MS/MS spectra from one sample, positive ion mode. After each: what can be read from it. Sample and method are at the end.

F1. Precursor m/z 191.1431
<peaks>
123.0808|1.000 C8H11O+ (C5H8 lost)
173.1327|0.429 C13H17+ (H2O lost)
71.0500|0.413 C4H7O+
131.0857|0.364 C10H11+ (C3H8O lost)
191.1431|0.298 precursor
133.1014|0.255 C10H13+ (C3H6O lost)
121.1014|0.247 C9H13+ (C4H6O lost)
109.1016|0.225 C8H13+ (C5H6O lost)
105.0703|0.218 C8H9+ (C5H10O lost)
95.0497|0.181 C6H7O+ (C7H12 lost)
135.0805|0.172 C9H11O+ (C4H8 lost)
109.0653|0.168 C7H9O+ (C6H10 lost)
95.0861|0.154 C7H11+ (C6H8O lost)
107.0861|0.153 C8H11+ (C5H8O lost)
</peaks>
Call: Composition C13H19O+; not identified further. Confidence 1.00. Energy setting: 27.5.
Possible structures for C13H18O [M+H]+ (probability): 4-(2,6,6-trimethylcyclohex-2-en-1-ylidene)but-3-en-2-one, CC(=O)C=C=C1C(C)=CCCC1(C)C 0.13; 4-(6,6-dimethyl-2-bicyclo[3.1.1]hept-2-enyl)but-3-en-2-one, CC(=O)C=CC1=CCC2CC1C2(C)C 0.04; not listed 0.83

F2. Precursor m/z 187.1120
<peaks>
187.1120|1.000 precursor
159.0807|0.307 C11H11O+ (C2H4 lost)
145.0650|0.235 C10H9O+ (C3H6 lost)
79.0550|0.206 C6H7+
172.0885|0.195 C12H12O+•
158.0729|0.191 C11H10O+•
121.0652|0.158 C8H9O+ (C5H6 lost)
131.0858|0.138 C10H11+ (C3H4O lost)
159.1170|0.136 C12H15+ (CO lost)
105.0703|0.058 C8H9+ (C5H6O lost)
81.0707|0.044 C6H9+
117.0702|0.043 C9H9+ (C4H6O lost)
169.1012|0.042 C13H13+ (H2O lost)
91.0548|0.041 C7H7+ (C6H8O lost)
</peaks>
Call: Composition C13H15O+; not identified further. Confidence 0.99. Energy setting: 27.5.

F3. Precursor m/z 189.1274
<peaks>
189.1275|1.000 precursor
171.1170|0.523 C13H15+ (H2O lost)
156.0935|0.444 C12H12+•
119.0859|0.269 C9H11+ (C4H6O lost)
69.0343|0.245 C4H5O+
105.0704|0.198 C8H9+ (C5H8O lost)
147.1171|0.195 C11H15+ (C2H2O lost)
145.1013|0.178 C11H13+ (C2H4O lost)
133.1015|0.147 C10H13+ (C3H4O lost)
159.1171|0.142 C12H15+ (CH2O lost)
83.0499|0.119 C5H7O+
129.0549|0.112
95.0861|0.074 C7H11+ (C6H6O lost)
91.0547|0.070 C7H7+ (C6H10O lost)
</peaks>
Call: Composition C13H17O+; not identified further. Confidence 1.00. Energy setting: 27.5.

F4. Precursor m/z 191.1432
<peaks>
133.1015|1.000 C10H13+ (C3H6O lost)
145.1014|0.920 C11H13+ (C2H6O lost)
105.0704|0.354 C8H9+ (C5H10O lost)
121.0652|0.322 C8H9O+ (C5H10 lost)
107.0497|0.269 C7H7O+ (C6H12 lost)
163.1120|0.257 C11H15O+ (C2H4 lost)
191.1432|0.248 precursor
131.0858|0.234 C10H11+ (C3H8O lost)
79.0551|0.225 C6H7+
107.0861|0.220 C8H11+ (C5H8O lost)
121.1015|0.185 C9H13+ (C4H6O lost)
93.0705|0.182 C7H9+ (C6H10O lost)
91.0549|0.176 C7H7+
117.0703|0.169 C9H9+ (C4H10O lost)
</peaks>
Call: Composition C13H19O+; not identified further. Confidence 1.00. Energy setting: 27.5.

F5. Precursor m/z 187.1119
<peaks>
187.1120|1.000 precursor
159.1171|0.269 C12H15+ (CO lost)
159.0808|0.206 C11H11O+ (C2H4 lost)
145.0650|0.192 C10H9O+ (C3H6 lost)
131.0858|0.189 C10H11+ (C3H4O lost)
145.1014|0.164 C11H13+ (C2H2O lost)
81.0706|0.157 C6H9+
172.0885|0.156 C12H12O+•
105.0704|0.146 C8H9+ (C5H6O lost)
158.0729|0.135 C11H10O+•
79.0549|0.112 C6H7+
169.1015|0.106 C13H13+ (H2O lost)
91.0549|0.102 C7H7+ (C6H8O lost)
56.9657|0.094
</peaks>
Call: Composition C13H15O+; not identified further. Confidence 0.99. Energy setting: 27.5.

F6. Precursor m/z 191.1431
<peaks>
191.1432|1.000 precursor
147.1170|0.185 C11H15+ (C2H4O lost)
107.0860|0.125 C8H11+ (C5H8O lost)
121.0651|0.118 C8H9O+ (C5H10 lost)
69.0707|0.116 C5H9+
93.0705|0.114 C7H9+ (C6H10O lost)
173.1328|0.112 C13H17+ (H2O lost)
121.1016|0.096 C9H13+ (C4H6O lost)
133.1014|0.093 C10H13+ (C3H6O lost)
149.1326|0.079 C11H17+ (C2H2O lost)
135.0806|0.076 C9H11O+ (C4H8 lost)
91.0549|0.068 C7H7+
163.0754|0.068
105.0705|0.063 C8H9+ (C5H10O lost)
</peaks>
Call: Composition C13H19O+; not identified further. Confidence 1.00. Energy setting: 27.5.
Possible structures (probability): 4-[(E)-but-2-enylidene]-3,5,5-trimethylcyclohex-2-en-1-one, CC=CC=C1C(C)=CC(=O)CC1(C)C as [M+H]+ 0.06; 4-Oxo-.beta.-isodamascol, C=C(C)C(O)C1=C(C)C(=O)CCC1(C)C as [M+H-H2O]+ 0.04; CC12C=CC(=O)CC1C(C)(C)C(O)CC2 as [M+H-H2O]+ 0.03; not listed 0.87

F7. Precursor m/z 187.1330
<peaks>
81.0706|1.000 C6H9+
71.0500|0.258 C4H7O+
109.1016|0.208 C8H13+ (C2H6O3 lost)
123.1171|0.190 C9H15+ (CH2O2 + H2O lost)
79.0550|0.159 C6H7+
69.0708|0.134 C5H9+
107.0859|0.129 C8H11+ (C2H8O3 lost)
151.1118|0.118 C10H15O+ (2 H2O lost)
139.1120|0.094 C9H15O+ (CH4O2 lost)
67.0551|0.081 C5H7+
111.1173|0.076 C8H15+ (C2H4O3 lost)
169.1223|0.074 C10H17O2+ (H2O lost)
133.1015|0.063 C10H13+ (3 H2O lost)
99.0809|0.057 C6H11O+ (C4H8O2 lost)
</peaks>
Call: Composition C10H19O3+; not identified further. Confidence 1.00. Energy setting: 27.5.

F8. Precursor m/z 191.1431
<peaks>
133.1014|1.000 C10H13+ (C3H6O lost)
191.1431|0.246 precursor
137.0963|0.206 C9H13O+ (C4H6 lost)
107.0860|0.157 C8H11+ (C5H8O lost)
121.1015|0.106 C9H13+ (C4H6O lost)
149.1327|0.097 C11H17+ (C2H2O lost)
173.1327|0.097 C13H17+ (H2O lost)
105.0703|0.081 C8H9+ (C5H10O lost)
69.0344|0.077 C4H5O+
91.0549|0.052 C7H7+
109.1016|0.052 C8H13+ (C5H6O lost)
93.0705|0.048 C7H9+ (C6H10O lost)
81.0706|0.046 C6H9+
79.0550|0.040 C6H7+
</peaks>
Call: Composition C13H19O+; not identified further. Confidence 1.00. Energy setting: 27.5.
Possible structures (probability): CC1=CC(=O)CC(C)(C)C1C=CC(C)O as [M+H-H2O]+ 0.09; 4-(2,6,6-Trimethylcyclohexa-1,3-dienyl)but-3-en-2-one, CC(=O)C=CC1=C(C)C=CCC1(C)C as [M+H]+ 0.05; CC(=O)C=CC1C(C)=CCC(O)C1(C)C as [M+H-H2O]+ 0.04; Megastigmatrienone, C=CC=CC1C(C)=CC(=O)CC1(C)C as [M+H]+ 0.03; not listed 0.79

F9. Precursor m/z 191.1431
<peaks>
191.1431|1.000 precursor
133.1013|0.680 C10H13+ (C3H6O lost)
107.0860|0.384 C8H11+ (C5H8O lost)
121.1014|0.343 C9H13+ (C4H6O lost)
173.1327|0.256 C13H17+ (H2O lost)
69.0343|0.177 C4H5O+
149.1325|0.162 C11H17+ (C2H2O lost)
137.0963|0.154 C9H13O+ (C4H6 lost)
105.0704|0.153 C8H9+ (C5H10O lost)
135.0805|0.150 C9H11O+ (C4H8 lost)
147.1169|0.150 C11H15+ (C2H4O lost)
95.0861|0.149 C7H11+ (C6H8O lost)
81.0706|0.140 C6H9+
131.0855|0.136 C10H11+ (C3H8O lost)
</peaks>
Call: Composition C13H19O+; not identified further. Confidence 1.00. Energy setting: 27.5.

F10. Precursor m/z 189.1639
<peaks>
189.1639|1.000 precursor
119.0859|0.496 C9H11+ (C5H10 lost)
95.0861|0.489 C7H11+ (C7H10 lost)
133.1014|0.451 C10H13+ (C4H8 lost)
81.0706|0.428 C6H9+
105.0704|0.359 C8H9+ (C6H12 lost)
147.1170|0.303 C11H15+ (C3H6 lost)
107.0860|0.196 C8H11+ (C6H10 lost)
69.0343|0.143
91.0548|0.107 C7H7+ (C7H14 lost)
161.1328|0.107 C12H17+ (C2H4 lost)
83.0498|0.087
93.0704|0.087 C7H9+ (C7H12 lost)
55.0551|0.085 C4H7+
</peaks>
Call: Composition C14H21+; not identified further. Confidence 1.00. Energy setting: 27.5.

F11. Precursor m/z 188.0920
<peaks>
84.0451|1.000 C4H6NO+
85.0291|0.183 C4H5O2+
188.0923|0.119 precursor
61.0294|0.076 C2H5O2+
87.0448|0.063 C4H7O2+
126.0553|0.049 C6H8NO2+ (C2H6O2 lost)
128.0709|0.047 C6H10NO2+ (C2H4O2 lost)
83.0500|0.035
110.0605|0.025
70.0296|0.021
59.0501|0.020
</peaks>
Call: Composition C8H14NO4+; not identified further. Confidence 1.00. Energy setting: 27.5.
Possible structures for C8H15NO5 [M+H-H2O]+ (probability): 2-(Acetylamino)-2,6-Dideoxy-Alpha-Galactopyranose, CC(=O)NC1C(O)OC(C)C(O)C1O 0.44; N-(3,4,5-trihydroxy-6-methyloxan-2-yl)acetamide, CC(=O)NC1OC(C)C(O)C(O)C1O 0.05; not listed 0.51

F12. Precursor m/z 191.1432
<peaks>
191.1432|1.000 precursor
135.0807|0.762 C9H11O+ (C4H8 lost)
107.0860|0.617 C8H11+ (C5H8O lost)
173.1327|0.443 C13H17+ (H2O lost)
121.1016|0.440 C9H13+ (C4H6O lost)
133.1015|0.416 C10H13+ (C3H6O lost)
105.0704|0.304 C8H9+ (C5H10O lost)
131.0858|0.278 C10H11+ (C3H8O lost)
147.1170|0.264 C11H15+ (C2H4O lost)
91.0549|0.211 C7H7+
71.0500|0.207 C4H7O+
97.0654|0.196 C6H9O+ (C7H10 lost)
149.1327|0.196 C11H17+ (C2H2O lost)
95.0861|0.176 C7H11+ (C6H8O lost)
</peaks>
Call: Composition C13H19O+; not identified further. Confidence 1.00. Energy setting: 27.5.

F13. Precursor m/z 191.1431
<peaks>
191.1431|1.000 precursor
107.0860|0.349 C8H11+ (C5H8O lost)
121.1015|0.251 C9H13+ (C4H6O lost)
173.1327|0.202 C13H17+ (H2O lost)
133.1014|0.175 C10H13+ (C3H6O lost)
95.0861|0.166 C7H11+ (C6H8O lost)
135.0806|0.150 C9H11O+ (C4H8 lost)
147.1169|0.141 C11H15+ (C2H4O lost)
121.0651|0.137 C8H9O+ (C5H10 lost)
69.0707|0.122 C5H9+
93.0704|0.117 C7H9+ (C6H10O lost)
81.0706|0.113 C6H9+
149.0963|0.113 C10H13O+ (C3H6 lost)
131.0858|0.112 C10H11+ (C3H8O lost)
</peaks>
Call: Composition C13H19O+; not identified further. Confidence 1.00. Energy setting: 27.5.

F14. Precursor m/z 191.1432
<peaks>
133.1014|1.000 C10H13+ (C3H6O lost)
191.1433|0.351 precursor
107.0860|0.207 C8H11+ (C5H8O lost)
121.1016|0.169 C9H13+ (C4H6O lost)
137.0963|0.166 C9H13O+ (C4H6 lost)
173.1327|0.162 C13H17+ (H2O lost)
149.1328|0.130 C11H17+ (C2H2O lost)
105.0705|0.114 C8H9+ (C5H10O lost)
135.0806|0.111 C9H11O+ (C4H8 lost)
109.1017|0.107 C8H13+ (C5H6O lost)
131.0859|0.088 C10H11+ (C3H8O lost)
69.0344|0.081 C4H5O+
95.0861|0.072 C7H11+ (C6H8O lost)
91.0549|0.069 C7H7+
</peaks>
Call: Composition C13H19O+; not identified further. Confidence 1.00. Energy setting: 27.5.
Possible structures (probability): CC1=CC(=O)CC(C)(C)C1C=CC(C)O as [M+H-H2O]+ 0.08; 4-(2,6,6-Trimethylcyclohexa-1,3-dienyl)but-3-en-2-one, CC(=O)C=CC1=C(C)C=CCC1(C)C as [M+H]+ 0.05; CC(=O)C=CC1C(C)=CCC(O)C1(C)C as [M+H-H2O]+ 0.04; Megastigmatrienone, C=CC=CC1C(C)=CC(=O)CC1(C)C as [M+H]+ 0.03; not listed 0.80

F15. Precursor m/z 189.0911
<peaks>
189.0912|1.000 precursor
174.0677|0.530 C11H10O2+•
129.0701|0.394 C10H9+ (C2H4O2 lost)
157.0650|0.218 C11H9O+ (CH4O lost)
128.0623|0.118 C10H8+•
158.0729|0.082 C11H10O+•
171.1170|0.077
131.0858|0.065 C10H11+ (C2H2O2 lost)
156.0935|0.060
146.0727|0.049
119.0858|0.041 C9H11+ (C3H2O2 lost)
161.0964|0.037 C11H13O+ (CO lost)
105.0704|0.034 C8H9+ (C4H4O2 lost)
131.0495|0.033 C9H7O+ (C3H6O lost)
</peaks>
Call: Composition C12H13O2+; not identified further. Confidence 1.00. Energy setting: 27.5.

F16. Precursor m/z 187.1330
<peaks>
133.1014|1.000 C10H13+ (3 H2O lost)
109.1017|0.674 C8H13+ (C2H6O3 lost)
151.1121|0.456 C10H15O+ (2 H2O lost)
107.0861|0.438 C8H11+ (C2H8O3 lost)
105.0704|0.399 C8H9+ (C2H10O3 lost)
81.0706|0.384 C6H9+
67.0551|0.338 C5H7+
91.0549|0.240 C7H7+ (C3H12O3 lost)
79.0550|0.129 C6H7+
93.0704|0.125 C7H9+ (C3H10O3 lost)
123.1171|0.119 C9H15+ (CH2O2 + H2O lost)
83.0499|0.091 C5H7O+
69.0706|0.084 C5H9+
71.0498|0.072 C4H7O+
</peaks>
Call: Composition C10H19O3+; not identified further. Confidence 0.94. Energy setting: 27.5.

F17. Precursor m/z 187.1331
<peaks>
97.0654|1.000 C6H9O+ (C4H10O2 lost)
81.0706|0.833 C6H9+
169.1226|0.688 C10H17O2+ (H2O lost)
123.1172|0.552 C9H15+ (CH2O2 + H2O lost)
151.1120|0.481 C10H15O+ (2 H2O lost)
85.0655|0.468 C5H9O+
69.0343|0.425 C4H5O+
59.0501|0.411 C3H7O+
109.1016|0.395 C8H13+ (C2H6O3 lost)
71.0500|0.314 C4H7O+
139.1119|0.272 C9H15O+ (CH4O2 lost)
87.0448|0.251 C4H7O2+
107.0861|0.225 C8H11+ (C2H8O3 lost)
69.0708|0.207 C5H9+
</peaks>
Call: Composition C10H19O3+; not identified further. Confidence 0.97. Energy setting: 27.5.

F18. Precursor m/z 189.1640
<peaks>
133.1014|1.000 C10H13+ (C4H8 lost)
189.1639|0.786 precursor
119.0859|0.744 C9H11+ (C5H10 lost)
105.0704|0.393 C8H9+ (C6H12 lost)
147.1169|0.366 C11H15+ (C3H6 lost)
95.0861|0.327 C7H11+ (C7H10 lost)
69.0707|0.212 C5H9+
81.0706|0.158 C6H9+
107.0860|0.140 C8H11+ (C6H10 lost)
121.1015|0.122 C9H13+ (C5H8 lost)
91.0548|0.115 C7H7+ (C7H14 lost)
55.0551|0.093 C4H7+
93.0705|0.090 C7H9+ (C7H12 lost)
83.0862|0.084 C6H11+
</peaks>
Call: Composition C14H21+; not identified further. Confidence 1.00. Energy setting: 27.5.

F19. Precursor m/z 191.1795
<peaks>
191.1796|1.000 precursor
121.1015|0.538 C9H13+ (C5H10 lost)
95.0861|0.513 C7H11+ (C7H12 lost)
135.1170|0.413 C10H15+ (C4H8 lost)
107.0860|0.332 C8H11+ (C6H12 lost)
93.0705|0.284 C7H9+ (C7H14 lost)
69.0707|0.223 C5H9+
109.1016|0.216 C8H13+ (C6H10 lost)
81.0706|0.096 C6H9+
55.0551|0.092 C4H7+
149.1325|0.090 C11H17+ (C3H6 lost)
83.0863|0.088 C6H11+
67.0551|0.082 C5H7+
123.1172|0.050 C9H15+ (C5H8 lost)
</peaks>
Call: Composition C14H23+; not identified further. Confidence 1.00. Energy setting: 27.5.

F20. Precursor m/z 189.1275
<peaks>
131.0857|1.000 C10H11+ (C3H6O lost)
147.1169|0.408 C11H15+ (C2H2O lost)
189.1274|0.341 precursor
119.0858|0.197 C9H11+ (C4H6O lost)
105.0703|0.173 C8H9+ (C5H8O lost)
129.0701|0.161 C10H9+ (C3H8O lost)
91.0548|0.123 C7H7+ (C6H10O lost)
133.1013|0.110 C10H13+ (C3H4O lost)
157.0649|0.087
174.0678|0.085
69.0343|0.079 C4H5O+
147.0804|0.068 C10H11O+ (C3H6 lost)
171.1172|0.064 C13H15+ (H2O lost)
161.1326|0.059 C12H17+ (CO lost)
</peaks>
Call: Composition C13H17O+; not identified further. Confidence 1.00. Energy setting: 27.5.
Possible structures for C13H18O2 [M+H-H2O]+ (probability): CC(=O)C=C=C1C(C)=CC(O)CC1(C)C 0.07; C=C1C=CCC(C)(C)C1(O)C=CC(C)=O 0.05; not listed 0.88

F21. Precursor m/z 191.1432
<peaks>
133.1015|1.000 C10H13+ (C3H6O lost)
137.0963|0.166 C9H13O+ (C4H6 lost)
107.0861|0.147 C8H11+ (C5H8O lost)
191.1433|0.141 precursor
121.1016|0.112 C9H13+ (C4H6O lost)
149.1327|0.112 C11H17+ (C2H2O lost)
105.0704|0.089 C8H9+ (C5H10O lost)
173.1330|0.083 C13H17+ (H2O lost)
69.0344|0.063 C4H5O+
109.1017|0.062 C8H13+ (C5H6O lost)
91.0549|0.051 C7H7+
79.0550|0.047 C6H7+
81.0707|0.047 C6H9+
131.0857|0.040 C10H11+ (C3H8O lost)
</peaks>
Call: Composition C13H19O+; not identified further. Confidence 1.00. Energy setting: 27.5.
Possible structures (probability): CC1=CC(=O)CC(C)(C)C1C=CC(C)O as [M+H-H2O]+ 0.09; 4-(2,6,6-Trimethylcyclohexa-1,3-dienyl)but-3-en-2-one, CC(=O)C=CC1=C(C)C=CCC1(C)C as [M+H]+ 0.05; CC(=O)C=CC1C(C)=CCC(O)C1(C)C as [M+H-H2O]+ 0.04; Megastigmatrienone, C=CC=CC1C(C)=CC(=O)CC1(C)C as [M+H]+ 0.03; not listed 0.79

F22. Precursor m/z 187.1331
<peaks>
81.0706|1.000 C6H9+
133.1014|0.692 C10H13+ (3 H2O lost)
109.1016|0.650 C8H13+ (C2H6O3 lost)
151.1121|0.559 C10H15O+ (2 H2O lost)
107.0861|0.443 C8H11+ (C2H8O3 lost)
169.1229|0.338 C10H17O2+ (H2O lost)
123.1172|0.336 C9H15+ (CH2O2 + H2O lost)
97.0654|0.307 C6H9O+ (C4H10O2 lost)
105.0703|0.264 C8H9+ (C2H10O3 lost)
71.0500|0.259 C4H7O+
67.0551|0.255 C5H7+
79.0551|0.182 C6H7+
69.0344|0.179 C4H5O+
91.0547|0.174 C7H7+ (C3H12O3 lost)
</peaks>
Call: Composition C10H19O3+; not identified further. Confidence 1.00. Energy setting: 27.5.

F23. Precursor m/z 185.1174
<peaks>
93.0705|1.000 C7H9+ (C3H8O3 lost)
121.1015|0.804 C9H13+ (CH2O2 + H2O lost)
111.0809|0.368 C7H11O+ (C3H6O2 lost)
81.0706|0.250 C6H9+
69.0707|0.156 C5H9+
75.0449|0.145 C3H7O2+
167.1069|0.142 C10H15O2+ (H2O lost)
95.0861|0.119 C7H11+ (C3H6O3 lost)
105.0704|0.114 C8H9+ (C2H8O3 lost)
91.0549|0.104 C7H7+ (C3H10O3 lost)
139.1120|0.100 C9H15O+ (CH2O2 lost)
97.1018|0.089 C7H13+ (C3H4O3 lost)
79.0549|0.078 C6H7+
107.0861|0.076 C8H11+ (C2H6O3 lost)
</peaks>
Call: Composition C10H17O3+; not identified further. Confidence 1.00. Energy setting: 27.5.

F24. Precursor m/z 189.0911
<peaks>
189.0911|1.000 precursor
174.0677|0.884 C11H10O2+•
158.0728|0.293 C11H10O+•
159.0442|0.242 C10H7O2+ (C2H6 lost)
129.0700|0.131 C10H9+ (C2H4O2 lost)
119.0858|0.093 C9H11+ (C3H2O2 lost)
143.0491|0.075 C10H7O+ (C2H6O lost)
69.0343|0.072 C4H5O+
131.0494|0.070 C9H7O+ (C3H6O lost)
105.0704|0.068 C8H9+ (C4H4O2 lost)
133.1013|0.068 C10H13+ (C2O2 lost)
128.0622|0.067
145.0647|0.062 C10H9O+ (C2H4O lost)
144.0571|0.051
</peaks>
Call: Composition C12H13O2+; not identified further. Confidence 1.00. Energy setting: 27.5.

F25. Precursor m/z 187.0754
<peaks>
187.0755|1.000 precursor
172.0520|0.361 C11H8O2+•
144.0571|0.328 C10H8O+•
159.0806|0.076 C11H11O+ (CO lost)
131.0857|0.016 C10H11+ (C2O2 lost)
129.0702|0.015 C10H9+ (C2H2O2 lost)
91.0547|0.014
116.0626|0.014
156.0568|0.012
115.0544|0.011
128.0623|0.011
141.0699|0.008
</peaks>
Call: Composition C12H11O2+; not identified further. Confidence 1.00. Energy setting: 27.5.

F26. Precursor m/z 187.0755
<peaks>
187.0755|1.000 precursor
144.0571|0.336 C10H8O+•
172.0520|0.295 C11H8O2+•
159.0807|0.047 C11H11O+ (CO lost)
91.0549|0.013
116.0627|0.013
129.0701|0.013
131.0854|0.013
115.0543|0.012
88.0223|0.009
146.0318|0.009
118.0373|0.008
141.0701|0.008
145.1014|0.008
</peaks>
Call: Composition C12H11O2+; not identified further. Confidence 1.00. Energy setting: 27.5.

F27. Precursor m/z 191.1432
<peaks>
123.0808|1.000 C8H11O+ (C5H8 lost)
71.0500|0.424 C4H7O+
173.1328|0.399 C13H17+ (H2O lost)
131.0857|0.361 C10H11+ (C3H8O lost)
133.1013|0.294 C10H13+ (C3H6O lost)
191.1431|0.288 precursor
121.1016|0.241 C9H13+ (C4H6O lost)
109.1016|0.218 C8H13+ (C5H6O lost)
105.0703|0.208 C8H9+ (C5H10O lost)
135.0806|0.207 C9H11O+ (C4H8 lost)
109.0652|0.190 C7H9O+ (C6H10 lost)
95.0498|0.183 C6H7O+ (C7H12 lost)
95.0861|0.149 C7H11+ (C6H8O lost)
107.0860|0.146 C8H11+ (C5H8O lost)
</peaks>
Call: Composition C13H19O+; not identified further. Confidence 1.00. Energy setting: 27.5.
Possible structures for C13H18O [M+H]+ (probability): 4-(2,6,6-trimethylcyclohex-2-en-1-ylidene)but-3-en-2-one, CC(=O)C=C=C1C(C)=CCCC1(C)C 0.13; 4-(6,6-dimethyl-2-bicyclo[3.1.1]hept-2-enyl)but-3-en-2-one, CC(=O)C=CC1=CCC2CC1C2(C)C 0.04; not listed 0.83

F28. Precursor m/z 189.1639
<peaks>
189.1639|1.000 precursor
119.0859|0.345 C9H11+ (C5H10 lost)
147.1169|0.285 C11H15+ (C3H6 lost)
133.1013|0.264 C10H13+ (C4H8 lost)
95.0861|0.226 C7H11+ (C7H10 lost)
105.0704|0.214 C8H9+ (C6H12 lost)
69.0707|0.077 C5H9+
107.0861|0.071 C8H11+ (C6H10 lost)
69.0343|0.062
91.0548|0.059 C7H7+ (C7H14 lost)
55.0551|0.052 C4H7+
129.0547|0.048
161.1327|0.048 C12H17+ (C2H4 lost)
83.0499|0.045
</peaks>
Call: Composition C14H21+; not identified further. Confidence 1.00. Energy setting: 27.5.

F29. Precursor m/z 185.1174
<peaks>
107.0860|1.000 C8H11+ (C2H6O3 lost)
69.0707|0.892 C5H9+
111.0445|0.459 C6H7O2+ (C4H10O lost)
149.0963|0.418 C10H13O+ (2 H2O lost)
99.0446|0.348 C5H7O2+ (C5H10O lost)
85.0291|0.274 C4H5O2+
139.1118|0.253 C9H15O+ (CH2O2 lost)
167.1068|0.250 C10H15O2+ (H2O lost)
101.0239|0.248 C4H5O3+ (C6H12 lost)
79.0550|0.224 C6H7+
121.1015|0.207 C9H13+ (CH2O2 + H2O lost)
93.0705|0.176 C7H9+ (C3H8O3 lost)
105.0704|0.174 C8H9+ (C2H8O3 lost)
55.0187|0.145 C3H3O+
</peaks>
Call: Composition C10H17O3+; not identified further. Confidence 1.00. Energy setting: 27.5.

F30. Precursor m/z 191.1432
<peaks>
135.0806|1.000 C9H11O+ (C4H8 lost)
191.1432|0.623 precursor
107.0860|0.348 C8H11+ (C5H8O lost)
173.1328|0.281 C13H17+ (H2O lost)
121.1015|0.210 C9H13+ (C4H6O lost)
133.1015|0.204 C10H13+ (C3H6O lost)
105.0704|0.176 C8H9+ (C5H10O lost)
131.0857|0.158 C10H11+ (C3H8O lost)
147.1170|0.141 C11H15+ (C2H4O lost)
95.0861|0.116 C7H11+ (C6H8O lost)
91.0549|0.115 C7H7+
149.1328|0.108 C11H17+ (C2H2O lost)
95.0498|0.105 C6H7O+ (C7H12 lost)
97.0654|0.100 C6H9O+ (C7H10 lost)
</peaks>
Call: Composition C13H19O+; not identified further. Confidence 1.00. Energy setting: 27.5.

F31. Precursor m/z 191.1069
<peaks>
133.1014|1.000 C10H13+ (C2H2O2 lost)
135.0806|0.855 C9H11O+ (C3H4O lost)
145.1013|0.827 C11H13+ (CH2O2 lost)
191.1069|0.776 precursor
105.0704|0.692 C8H9+ (C4H6O2 lost)
107.0860|0.652 C8H11+ (C4H4O2 lost)
131.0858|0.591 C10H11+ (C2H4O2 lost)
121.0651|0.578 C8H9O+ (C4H6O lost)
93.0705|0.459 C7H9+ (C5H6O2 lost)
163.1119|0.443 C11H15O+ (CO lost)
91.0548|0.400 C7H7+
173.1327|0.365
109.0653|0.356 C7H9O+ (C5H6O lost)
109.1017|0.350 C8H13+ (C4H2O2 lost)
</peaks>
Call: Composition C12H15O2+; not identified further. Confidence 1.00. Energy setting: 27.5.

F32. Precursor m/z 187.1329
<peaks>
81.0706|1.000 C6H9+
71.0500|0.243 C4H7O+
123.1171|0.213 C9H15+ (CH2O2 + H2O lost)
109.1016|0.212 C8H13+ (C2H6O3 lost)
172.0521|0.199
144.0572|0.171
69.0707|0.157 C5H9+
79.0550|0.155 C6H7+
151.1120|0.142 C10H15O+ (2 H2O lost)
107.0860|0.133 C8H11+ (C2H8O3 lost)
127.0393|0.099
139.1118|0.097 C9H15O+ (CH4O2 lost)
169.1226|0.090 C10H17O2+ (H2O lost)
97.0655|0.082 C6H9O+ (C4H10O2 lost)
</peaks>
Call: Composition C10H19O3+; not identified further. Confidence 1.00. Energy setting: 27.5.

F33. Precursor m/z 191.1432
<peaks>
191.1432|1.000 precursor
133.1014|0.599 C10H13+ (C3H6O lost)
147.1169|0.217 C11H15+ (C2H4O lost)
107.0861|0.164 C8H11+ (C5H8O lost)
121.0652|0.135 C8H9O+ (C5H10 lost)
121.1015|0.132 C9H13+ (C4H6O lost)
137.0963|0.121 C9H13O+ (C4H6 lost)
173.1328|0.120 C13H17+ (H2O lost)
69.0707|0.116 C5H9+
93.0705|0.114 C7H9+ (C6H10O lost)
149.1328|0.094 C11H17+ (C2H2O lost)
135.0806|0.077 C9H11O+ (C4H8 lost)
105.0703|0.073 C8H9+ (C5H10O lost)
91.0549|0.056 C7H7+
</peaks>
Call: Composition C13H19O+; not identified further. Confidence 1.00. Energy setting: 27.5.

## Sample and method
Species named by the depositors: Osmanthus fragrans
Mass spectrometer: Q Exactive
Study: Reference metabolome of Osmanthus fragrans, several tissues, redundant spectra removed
